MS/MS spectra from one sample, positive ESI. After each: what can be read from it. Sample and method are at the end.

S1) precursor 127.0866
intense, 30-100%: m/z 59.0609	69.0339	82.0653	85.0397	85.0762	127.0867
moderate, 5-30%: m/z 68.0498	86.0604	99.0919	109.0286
Composition C6H11N2O+; not identified further. RT = 5.4 min.
Fragment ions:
- 127.0867 C6H11N2O+ precursor
- 99.0919 C5H11N2+
- 86.0604 C4H8NO+
- 85.0762 C4H9N2+
- 85.0397 C3H5N2O+
- 82.0653 C5H8N+
- 69.0339 C4H5O+
- 68.0498 C4H6N+
- 59.0609 C2H7N2+

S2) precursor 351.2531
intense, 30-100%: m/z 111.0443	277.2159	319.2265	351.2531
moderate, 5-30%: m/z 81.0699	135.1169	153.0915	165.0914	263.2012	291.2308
Composition C21H35O4+; not identified further. RT = 5.5 min.
Fragment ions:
- 351.2531 C21H35O4+ precursor
- 319.2265 C20H31O3+
- 291.2308 C19H31O2+
- 277.2159 C18H29O2+
- 263.2012 C17H27O2+
- 165.0914 C10H13O2+
- 153.0915 C9H13O2+
- 135.1169 C10H15+
- 111.0443 C6H7O2+
- 81.0699 C6H9+

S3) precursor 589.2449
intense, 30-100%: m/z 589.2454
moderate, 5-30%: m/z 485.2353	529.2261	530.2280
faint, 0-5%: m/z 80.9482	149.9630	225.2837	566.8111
No annotation. RT = 5.5 min

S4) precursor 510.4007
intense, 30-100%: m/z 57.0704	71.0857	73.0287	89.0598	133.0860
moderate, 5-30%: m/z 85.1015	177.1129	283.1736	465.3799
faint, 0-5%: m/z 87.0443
C26H56NO8+; most likely C26H52O8 as [M+NH4]+. No structure assigned. Likely class: Carboxylic acids and derivatives. RT = 5.5 min.
Ranked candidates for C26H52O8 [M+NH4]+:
- CCCCCCCCCCCCCOCCOCCOCCOCCOCCOCCOC=O (in silico) (5%)
- CCCCCCCCCCCCCC(=O)OCCOCCOCCOCCOCCOCCO (5%)
- something else (90%)
Fragment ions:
- 465.3799 C25H53O7+
- 177.1129 C8H17O4+
- 133.0860 C6H13O3+
- 89.0598 C4H9O2+
- 87.0443 C4H7O2+
- 85.1015 C6H13+
- 73.0287 C3H5O2+
- 71.0857 C5H11+
- 57.0704 C4H9+

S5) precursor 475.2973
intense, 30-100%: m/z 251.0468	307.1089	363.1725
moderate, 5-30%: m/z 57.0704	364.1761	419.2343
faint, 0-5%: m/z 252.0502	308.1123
C28H44O4P+; most likely C28H43O4P as [M+H]+. No structure assigned. Likely class: Organic phosphoric acids and derivatives. RT = 5.5 min.
Ranked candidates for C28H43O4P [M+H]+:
- bis(2,4-ditert-butylphenyl) hydrogen phosphate, CC(C)(C)c1ccc(OP(=O)(O)Oc2ccc(C(C)(C)C)cc2C(C)(C)C)c(C(C)(C)C)c1 (30%)
- bis(2,6-ditert-butylphenyl) hydrogen phosphate, CC(C)(C)c1cccc(C(C)(C)C)c1OP(=O)(O)Oc1c(C(C)(C)C)cccc1C(C)(C)C (7%)
- CC(C)(C)CC(C)(C)c1ccc(OP(=O)(O)Oc2ccc(C(C)(C)CC(C)(C)C)cc2)cc1 (4%)
- bis(3,5-ditert-butylphenyl) hydrogen phosphate, CC(C)(C)c1cc(OP(=O)(O)Oc2cc(C(C)(C)C)cc(C(C)(C)C)c2)cc(C(C)(C)C)c1 (3%)
- something else (56%)
Fragment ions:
- 419.2343 C24H36O4P+
- 363.1725 C20H28O4P+
- 307.1089 C16H20O4P+
- 251.0468 C12H12O4P+
- 57.0704 C4H9+

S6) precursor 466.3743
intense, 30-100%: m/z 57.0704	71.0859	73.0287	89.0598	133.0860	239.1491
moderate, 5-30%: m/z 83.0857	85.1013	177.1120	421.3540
C24H52NO7+; most likely C24H48O7 as [M+NH4]+. No structure assigned. Likely class: Carboxylic acids and derivatives. RT = 5.6 min.
Ranked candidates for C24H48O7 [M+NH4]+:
- CCCCCCCCCCCCCC(=O)OCCOCCOCCOCCOCCO (7%)
- CCCCCCCCCCCCCOCCOCCOCCOCCOCCOC=O (in silico) (7%)
- CCCCCCCCCCCCOCCOCCOCCOCCOCCOC(C)=O (4%)
- something else (82%)
Fragment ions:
- 421.3540 C23H49O6+
- 239.1491 C10H23O6+
- 85.1013 C6H13+
- 83.0857 C6H11+
- 73.0287 C3H5O2+
- 71.0859 C5H11+
- 57.0704 C4H9+

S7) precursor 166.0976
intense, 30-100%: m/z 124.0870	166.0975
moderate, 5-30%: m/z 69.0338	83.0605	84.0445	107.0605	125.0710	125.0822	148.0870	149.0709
Composition C8H12N3O+; not identified further. RT = 5.6 min.
Fragment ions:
- 166.0975 C8H12N3O+ precursor
- 149.0709 C8H9N2O+
- 148.0870 C8H10N3+
- 125.0710 C6H9N2O+
- 124.0870 C6H10N3+
- 107.0605 C6H7N2+
- 84.0445 C4H6NO+
- 83.0605 C4H7N2+
- 69.0338 C4H5O+

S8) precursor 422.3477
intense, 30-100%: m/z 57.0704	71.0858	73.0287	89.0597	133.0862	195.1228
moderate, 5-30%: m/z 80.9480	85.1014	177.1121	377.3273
C22H48NO6+; most likely C22H44O6 as [M+NH4]+. No structure assigned. Likely class: Carboxylic acids and derivatives. RT = 5.6 min.
Ranked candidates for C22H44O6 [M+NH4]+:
- CCCCCCCCCCCCCOCCOCCOCCOCCOC=O (in silico) (20%)
- something else (80%)
Fragment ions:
- 377.3273 C21H45O5+
- 195.1228 C8H19O5+
- 85.1014 C6H13+
- 73.0287 C3H5O2+
- 71.0858 C5H11+
- 57.0704 C4H9+

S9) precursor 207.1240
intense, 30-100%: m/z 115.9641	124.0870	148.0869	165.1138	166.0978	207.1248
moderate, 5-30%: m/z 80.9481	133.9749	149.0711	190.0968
Composition C10H15N4O+; not identified further. RT = 5.6 min.
Fragment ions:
- 207.1248 C10H15N4O+ precursor
- 190.0968 C10H12N3O+
- 166.0978 C8H12N3O+
- 165.1138 C8H13N4+
- 149.0711 C8H9N2O+
- 148.0869 C8H10N3+
- 124.0870 C6H10N3+

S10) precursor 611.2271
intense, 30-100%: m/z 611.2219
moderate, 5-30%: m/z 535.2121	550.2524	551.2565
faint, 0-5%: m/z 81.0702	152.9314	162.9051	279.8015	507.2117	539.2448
Not annotated. RT = 5.6 min

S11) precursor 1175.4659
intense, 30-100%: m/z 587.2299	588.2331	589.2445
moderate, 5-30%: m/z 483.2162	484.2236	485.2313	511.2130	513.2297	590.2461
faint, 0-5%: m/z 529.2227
No annotation. RT = 5.6 min

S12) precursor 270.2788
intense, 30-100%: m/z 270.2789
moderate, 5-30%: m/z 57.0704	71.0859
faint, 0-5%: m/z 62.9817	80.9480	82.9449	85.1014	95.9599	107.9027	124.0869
Composition C17H36NO+; not identified further. RT = 5.6 min.
Fragment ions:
- 270.2789 C17H36NO+ precursor
- 85.1014 C6H13+
- 71.0859 C5H11+
- 57.0704 C4H9+

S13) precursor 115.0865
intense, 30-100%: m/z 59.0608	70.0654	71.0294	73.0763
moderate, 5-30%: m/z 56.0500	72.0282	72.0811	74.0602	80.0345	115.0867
C5H11N2O+; most likely C5H10N2O as [M+H]+. No structure assigned. RT = 5.7 min.
Ranked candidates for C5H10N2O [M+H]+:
- N-(1-aminopropylidene)acetamide, CCC(N)=NC(C)=O (6%)
- N-ethanimidoyl-N-methylacetamide, CC(=N)N(C)C(C)=O (5%)
- something else (89%)
Fragment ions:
- 115.0867 C5H11N2O+ precursor
- 74.0602 C3H8NO+
- 73.0763 C3H9N2+
- 72.0811 C4H10N+
- 70.0654 C4H8N+
- 59.0608 C2H7N2+
- 56.0500 C3H6N+

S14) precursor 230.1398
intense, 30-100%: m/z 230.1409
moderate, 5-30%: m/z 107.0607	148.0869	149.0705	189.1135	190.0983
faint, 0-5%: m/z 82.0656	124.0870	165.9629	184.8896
Composition C12H16N5+; not identified further. RT = 5.7 min.
Fragment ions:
- 230.1409 C12H16N5+ precursor
- 189.1135 C10H13N4+
- 149.0705 C6H7N5+•
- 148.0869 C8H10N3+
- 107.0607 C6H7N2+
- 82.0656 C5H8N+

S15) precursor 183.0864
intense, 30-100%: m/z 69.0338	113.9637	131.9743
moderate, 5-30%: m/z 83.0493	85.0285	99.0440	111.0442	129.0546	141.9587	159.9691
C6H15O6+; most likely C6H14O6 as [M+H]+. No structure assigned. RT = 5.7 min.
Ranked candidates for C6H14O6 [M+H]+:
- Mannitol, OCC(O)C(O)C(O)C(O)CO (47%)
- something else (53%)
Fragment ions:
- 129.0546 C6H9O3+
- 111.0442 C6H7O2+
- 99.0440 C5H7O2+
- 85.0285 C4H5O2+
- 83.0493 C5H7O+
- 69.0338 C4H5O+

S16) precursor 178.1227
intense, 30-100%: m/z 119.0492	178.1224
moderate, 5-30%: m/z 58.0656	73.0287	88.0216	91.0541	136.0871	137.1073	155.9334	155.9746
Composition C11H16NO+; not identified further. RT = 5.7 min.
Ranked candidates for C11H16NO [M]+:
- trimethyl(phenacyl)azanium, C[N+](C)(C)CC(=O)c1ccccc1 (40%)
- (2-formylphenyl)methyl-trimethylazanium, C[N+](C)(C)Cc1ccccc1C=O (14%)
- (3-formylphenyl)methyl-trimethylazanium, C[N+](C)(C)Cc1cccc(C=O)c1 (10%)
- (4-formylphenyl)methyl-trimethylazanium, C[N+](C)(C)Cc1ccc(C=O)cc1 (3%)
- something else (33%)
Fragment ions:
- 178.1224 C11H16NO+ precursor
- 119.0492 C8H7O+
- 91.0541 C7H7+
- 58.0656 C3H8N+

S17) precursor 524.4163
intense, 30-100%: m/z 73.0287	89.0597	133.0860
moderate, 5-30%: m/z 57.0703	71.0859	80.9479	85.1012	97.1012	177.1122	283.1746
C27H58NO8+; most likely C27H54O8 as [M+NH4]+. No structure assigned. RT = 5.7 min.
Ranked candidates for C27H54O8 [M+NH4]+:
- CCCCCCCCCCCCCCOCCOCCOCCOCCOCCOCCOC=O (in silico) (14%)
- something else (86%)
Fragment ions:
- 283.1746 C12H27O7+
- 97.1012 C7H13+
- 85.1012 C6H13+
- 73.0287 C3H5O2+
- 71.0859 C5H11+
- 57.0703 C4H9+

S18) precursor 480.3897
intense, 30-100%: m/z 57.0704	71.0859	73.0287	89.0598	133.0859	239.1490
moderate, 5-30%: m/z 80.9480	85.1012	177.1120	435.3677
C25H54NO7+; most likely C25H50O7 as [M+NH4]+. No structure assigned. RT = 5.7 min.
Ranked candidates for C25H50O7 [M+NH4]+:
- CCCCCCCCCCCCCCOCCOCCOCCOCCOCCOC=O (in silico) (11%)
- CCCCCCCCCCCCCOCCOCCOCCOCCOCCOC(C)=O (5%)
- something else (84%)
Fragment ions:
- 435.3677 C24H51O6+
- 239.1490 C10H23O6+
- 85.1012 C6H13+
- 73.0287 C3H5O2+
- 71.0859 C5H11+
- 57.0704 C4H9+

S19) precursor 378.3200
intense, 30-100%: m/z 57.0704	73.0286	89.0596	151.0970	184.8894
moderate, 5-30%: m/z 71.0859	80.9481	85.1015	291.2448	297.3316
C20H44NO5+; most likely C20H40O5 as [M+NH4]+. No structure assigned. RT = 5.7 min.
Ranked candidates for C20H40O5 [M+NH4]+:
- CCCCCCCCCCCCCOCCOCCOCCOC=O (in silico) (17%)
- something else (83%)
Fragment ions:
- 151.0970 C6H15O4+
- 85.1015 C6H13+
- 73.0286 C3H5O2+
- 71.0859 C5H11+
- 57.0704 C4H9+

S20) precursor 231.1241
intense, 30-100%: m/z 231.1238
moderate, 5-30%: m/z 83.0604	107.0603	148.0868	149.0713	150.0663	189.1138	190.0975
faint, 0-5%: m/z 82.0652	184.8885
Composition C12H15N4O+; not identified further. RT = 5.8 min.
Fragment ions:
- 231.1238 C12H15N4O+ precursor
- 190.0975 C10H12N3O+
- 189.1138 C10H13N4+
- 150.0663 C7H8N3O+
- 149.0713 C8H9N2O+
- 148.0868 C8H10N3+
- 107.0603 C6H7N2+
- 83.0604 C4H7N2+
- 82.0652 C5H8N+

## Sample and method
Source given for the study: environmental samples
Mass spectrometer: Q Exactive
Preparation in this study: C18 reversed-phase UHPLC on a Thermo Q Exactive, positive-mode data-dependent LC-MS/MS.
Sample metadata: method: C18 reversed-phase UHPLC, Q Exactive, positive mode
Data set: EMP 500 Metabolomics
Tags: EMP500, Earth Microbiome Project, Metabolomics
